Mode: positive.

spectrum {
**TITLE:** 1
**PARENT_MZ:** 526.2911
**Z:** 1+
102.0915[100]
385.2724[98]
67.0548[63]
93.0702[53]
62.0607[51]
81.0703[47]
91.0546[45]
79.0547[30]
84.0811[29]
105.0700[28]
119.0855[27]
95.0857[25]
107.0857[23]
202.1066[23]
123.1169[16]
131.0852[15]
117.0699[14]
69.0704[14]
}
Ion formula probably C27H45NO7P+. Retention time: 4.5 min. Energy setting: 35.
Fragment ions: 385.2724 C25H37O3+; 202.1066 C9H16NO4+; 131.0852 C10H11+; 123.1169 C9H15+; 119.0855 C9H11+; 117.0699 C9H9+; 107.0857 C8H11+; 105.0700 C8H9+; 102.0915 C5H12NO+; 95.0857 C7H11+; 93.0702 C7H9+; 91.0546 C7H7+; 84.0811 C5H10N+; 81.0703 C6H9+; 79.0547 C6H7+; 69.0704 C5H9+; 67.0548 C5H7+; 62.0607 C2H8NO+

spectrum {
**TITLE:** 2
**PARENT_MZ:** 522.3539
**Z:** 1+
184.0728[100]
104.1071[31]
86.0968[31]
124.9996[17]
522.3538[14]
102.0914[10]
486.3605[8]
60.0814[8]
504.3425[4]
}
Lipid: LPC 18:1 (C26H52NO7P, [M+H]+). Retention time: 4.6 min. Energy setting: 35.
Fragment ions: 522.3538 C26H53NO7P+ precursor; 184.0728 C5H15NO4P+; 124.9996 C2H6O4P+; 104.1071 C5H14NO+; 102.0914 C5H12NO+; 86.0968 C5H12N+; 60.0814 C3H10N+

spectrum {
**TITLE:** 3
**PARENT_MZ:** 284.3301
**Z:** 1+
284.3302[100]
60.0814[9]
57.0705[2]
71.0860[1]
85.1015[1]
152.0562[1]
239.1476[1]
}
Likely formula C19H42N ([M]+, ion C19H42N+). Class: Organonitrogen compounds. Retention time: 4.6 min. Energy setting: 35.
Chance of each structure for C19H42N [M]+: cetrimonium, CCCCCCCCCCCCCCCC[N+](C)(C)C 0.14; not listed 0.86
Fragment ions: 284.3302 C19H42N+ precursor; 85.1015 C6H13+; 71.0860 C5H11+; 60.0814 C3H10N+; 57.0705 C4H9+

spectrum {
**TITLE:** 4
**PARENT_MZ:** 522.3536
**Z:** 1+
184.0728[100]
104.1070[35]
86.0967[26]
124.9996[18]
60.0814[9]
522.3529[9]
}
Fragments are those of a lysophosphatidylcholine. Mass fits LPC 18:1, C26H52NO7P, as [M+H]+. Double-bond position and branching are not determined. Retention time: 4.7 min. Energy setting: 35.
Fragment ions: 522.3529 C26H53NO7P+ precursor; 184.0728 C5H15NO4P+; 124.9996 C2H6O4P+; 104.1070 C5H14NO+; 86.0967 C5H12N+; 60.0814 C3H10N+

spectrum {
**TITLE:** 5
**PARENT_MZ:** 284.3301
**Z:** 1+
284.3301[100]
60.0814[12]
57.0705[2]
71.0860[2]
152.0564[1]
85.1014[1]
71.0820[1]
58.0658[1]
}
Likely formula C19H42N ([M]+, ion C19H42N+). Class: Organonitrogen compounds. Retention time: 4.8 min. Energy setting: 35.
Chance of each structure for C19H42N [M]+: cetrimonium, CCCCCCCCCCCCCCCC[N+](C)(C)C 0.14; not listed 0.86
Fragment ions: 284.3301 C19H42N+ precursor; 85.1014 C6H13+; 71.0860 C5H11+; 60.0814 C3H10N+; 58.0658 C3H8N+; 57.0705 C4H9+

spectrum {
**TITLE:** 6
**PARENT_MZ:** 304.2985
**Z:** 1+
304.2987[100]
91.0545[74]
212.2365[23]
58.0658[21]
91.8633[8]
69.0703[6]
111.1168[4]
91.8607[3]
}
[M]+ of C21H38N: Benzododecinium, CCCCCCCCCCCC[N+](C)(C)Cc1ccccc1, or an isomer much like it. Class: Benzene and substituted derivatives. Retention time: 4.9 min. Energy setting: 35.
Chance of each structure for C21H38N [M]+: Benzododecinium, CCCCCCCCCCCC[N+](C)(C)Cc1ccccc1 0.94; not listed 0.06
Fragment ions: 304.2987 C21H38N+ precursor; 212.2365 C14H30N+ (loss of C7H8); 111.1168 C8H15+; 91.0545 C7H7+; 69.0703 C5H9+; 58.0658 C3H8N+

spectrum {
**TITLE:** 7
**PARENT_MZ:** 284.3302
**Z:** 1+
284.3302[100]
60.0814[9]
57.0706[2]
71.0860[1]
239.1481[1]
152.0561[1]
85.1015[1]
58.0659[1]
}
Likely formula C19H42N ([M]+, ion C19H42N+). Class: Organonitrogen compounds. Retention time: 5.0 min. Energy setting: 35.
Chance of each structure for C19H42N [M]+: cetrimonium, CCCCCCCCCCCCCCCC[N+](C)(C)C 0.14; not listed 0.86
Fragment ions: 284.3302 C19H42N+ precursor; 85.1015 C6H13+; 71.0860 C5H11+; 60.0814 C3H10N+; 58.0659 C3H8N+; 57.0706 C4H9+

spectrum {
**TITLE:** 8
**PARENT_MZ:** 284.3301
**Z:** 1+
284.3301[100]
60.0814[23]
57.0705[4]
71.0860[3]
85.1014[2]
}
Likely formula C19H42N ([M]+, ion C19H42N+). Class: Organonitrogen compounds. Retention time: 5.2 min. Energy setting: 35.
Chance of each structure for C19H42N [M]+: cetrimonium, CCCCCCCCCCCCCCCC[N+](C)(C)C 0.14; not listed 0.86
Fragment ions: 284.3301 C19H42N+ precursor; 85.1014 C6H13+; 71.0860 C5H11+; 60.0814 C3H10N+; 57.0705 C4H9+

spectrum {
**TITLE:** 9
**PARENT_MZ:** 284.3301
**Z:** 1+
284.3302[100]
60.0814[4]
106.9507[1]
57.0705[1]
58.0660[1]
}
Ion formula C19H42N+; adduct and structure open. Class: Organonitrogen compounds. Retention time: 5.3 min. Energy setting: 35.
Fragment ions: 284.3302 C19H42N+ precursor; 60.0814 C3H10N+; 58.0660 C3H8N+; 57.0705 C4H9+

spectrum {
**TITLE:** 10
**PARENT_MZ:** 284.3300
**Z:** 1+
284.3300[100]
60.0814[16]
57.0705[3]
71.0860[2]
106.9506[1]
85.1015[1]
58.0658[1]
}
Likely formula C19H42N ([M]+, ion C19H42N+). Class: Organonitrogen compounds. Retention time: 5.6 min. Energy setting: 35.
Chance of each structure for C19H42N [M]+: cetrimonium, CCCCCCCCCCCCCCCC[N+](C)(C)C 0.14; not listed 0.86
Fragment ions: 284.3300 C19H42N+ precursor; 85.1015 C6H13+; 71.0860 C5H11+; 60.0814 C3H10N+; 58.0658 C3H8N+; 57.0705 C4H9+

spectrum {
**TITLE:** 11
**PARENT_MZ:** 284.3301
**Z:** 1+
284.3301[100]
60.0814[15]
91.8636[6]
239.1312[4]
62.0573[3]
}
Ion formula C19H42N+; adduct and structure open. Class: Organonitrogen compounds. Retention time: 12.4 min. Energy setting: 35.
Fragment ions: 284.3301 C19H42N+ precursor; 60.0814 C3H10N+

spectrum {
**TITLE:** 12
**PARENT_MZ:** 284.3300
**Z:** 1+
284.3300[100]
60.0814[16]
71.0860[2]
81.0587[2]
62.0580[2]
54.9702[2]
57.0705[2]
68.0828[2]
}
Likely formula C19H42N ([M]+, ion C19H42N+). Class: Organonitrogen compounds. Retention time: 13.1 min. Energy setting: 35.
Fragment ions: 284.3300 C19H42N+ precursor; 71.0860 C5H11+; 60.0814 C3H10N+; 57.0705 C4H9+

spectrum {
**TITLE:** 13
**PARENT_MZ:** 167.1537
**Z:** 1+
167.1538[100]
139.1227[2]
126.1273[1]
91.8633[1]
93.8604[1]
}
Ion formula C10H19N2+; adduct and structure open. Retention time: 13.6 min. Energy setting: 35.
Fragment ions: 167.1538 C10H19N2+ precursor; 139.1227 C8H15N2+ (loss of C2H4); 126.1273 C8H16N+ (loss of C2H3N)

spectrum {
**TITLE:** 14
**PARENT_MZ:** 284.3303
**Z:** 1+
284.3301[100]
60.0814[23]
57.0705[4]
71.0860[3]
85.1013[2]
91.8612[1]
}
Likely formula C19H42N ([M]+, ion C19H42N+). Class: Organonitrogen compounds. Retention time: 13.9 min. Energy setting: 35.
Fragment ions: 284.3301 C19H42N+ precursor; 85.1013 C6H13+; 71.0860 C5H11+; 60.0814 C3H10N+; 57.0705 C4H9+

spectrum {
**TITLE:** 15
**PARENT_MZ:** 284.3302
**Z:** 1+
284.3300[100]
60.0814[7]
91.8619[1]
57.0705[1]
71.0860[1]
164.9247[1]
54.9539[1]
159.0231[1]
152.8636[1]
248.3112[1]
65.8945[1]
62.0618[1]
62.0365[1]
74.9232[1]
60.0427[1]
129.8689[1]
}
Ion formula C19H42N+; adduct and structure open. Class: Organonitrogen compounds. Retention time: 14.2 min. Energy setting: 35.
Fragment ions: 284.3300 C19H42N+ precursor; 71.0860 C5H11+; 60.0814 C3H10N+; 57.0705 C4H9+

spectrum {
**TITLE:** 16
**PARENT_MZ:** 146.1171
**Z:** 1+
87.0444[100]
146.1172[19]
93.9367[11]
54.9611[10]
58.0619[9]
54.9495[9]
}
Ion formula C7H16NO2+; adduct and structure open. Retention time: 14.3 min. Energy setting: 35.
Fragment ions: 146.1172 C7H16NO2+ precursor; 87.0444 C4H7O2+ (loss of C3H9N)

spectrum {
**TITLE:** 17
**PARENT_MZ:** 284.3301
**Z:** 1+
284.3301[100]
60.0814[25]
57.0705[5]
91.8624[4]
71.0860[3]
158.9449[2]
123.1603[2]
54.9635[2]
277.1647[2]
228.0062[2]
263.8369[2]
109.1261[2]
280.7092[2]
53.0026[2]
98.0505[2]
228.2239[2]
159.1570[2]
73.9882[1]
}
Ion formula C19H42N+; adduct and structure open. Class: Organonitrogen compounds. Retention time: 14.8 min. Energy setting: 35.
Fragment ions: 284.3301 C19H42N+ precursor; 71.0860 C5H11+; 60.0814 C3H10N+; 57.0705 C4H9+

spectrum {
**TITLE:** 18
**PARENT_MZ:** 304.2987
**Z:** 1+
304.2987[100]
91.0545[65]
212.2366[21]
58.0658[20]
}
[M]+ of C21H38N: Benzododecinium, CCCCCCCCCCCC[N+](C)(C)Cc1ccccc1, or an isomer much like it. Class: Benzene and substituted derivatives. Retention time: 14.8 min. Energy setting: 35.
Chance of each structure for C21H38N [M]+: Benzododecinium, CCCCCCCCCCCC[N+](C)(C)Cc1ccccc1 0.97; not listed 0.03
Fragment ions: 304.2987 C21H38N+ precursor; 212.2366 C14H30N+ (loss of C7H8); 91.0545 C7H7+; 58.0658 C3H8N+

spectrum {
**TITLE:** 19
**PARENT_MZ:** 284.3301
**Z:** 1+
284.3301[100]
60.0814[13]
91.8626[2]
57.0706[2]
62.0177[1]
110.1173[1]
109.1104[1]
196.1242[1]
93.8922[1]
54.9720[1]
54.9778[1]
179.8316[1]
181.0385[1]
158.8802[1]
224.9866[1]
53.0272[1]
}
Ion formula C19H42N+; adduct and structure open. Class: Organonitrogen compounds. Retention time: 14.9 min. Energy setting: 35.
Fragment ions: 284.3301 C19H42N+ precursor; 60.0814 C3H10N+; 57.0706 C4H9+

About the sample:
Instrument: Thermo Q Exactive Orbitrap
Run type: pooled QC
Method: HILIC, positive ion mode
This injection: chromatography: HILIC; Thermo Accucore Amide HILIC (150 x 2.1mm, 2.6um); material: Eye tissue; sample source: Tectum
Data set: Metabolomic analysis of Axon Regeneration in Xenopus laevis Tectum
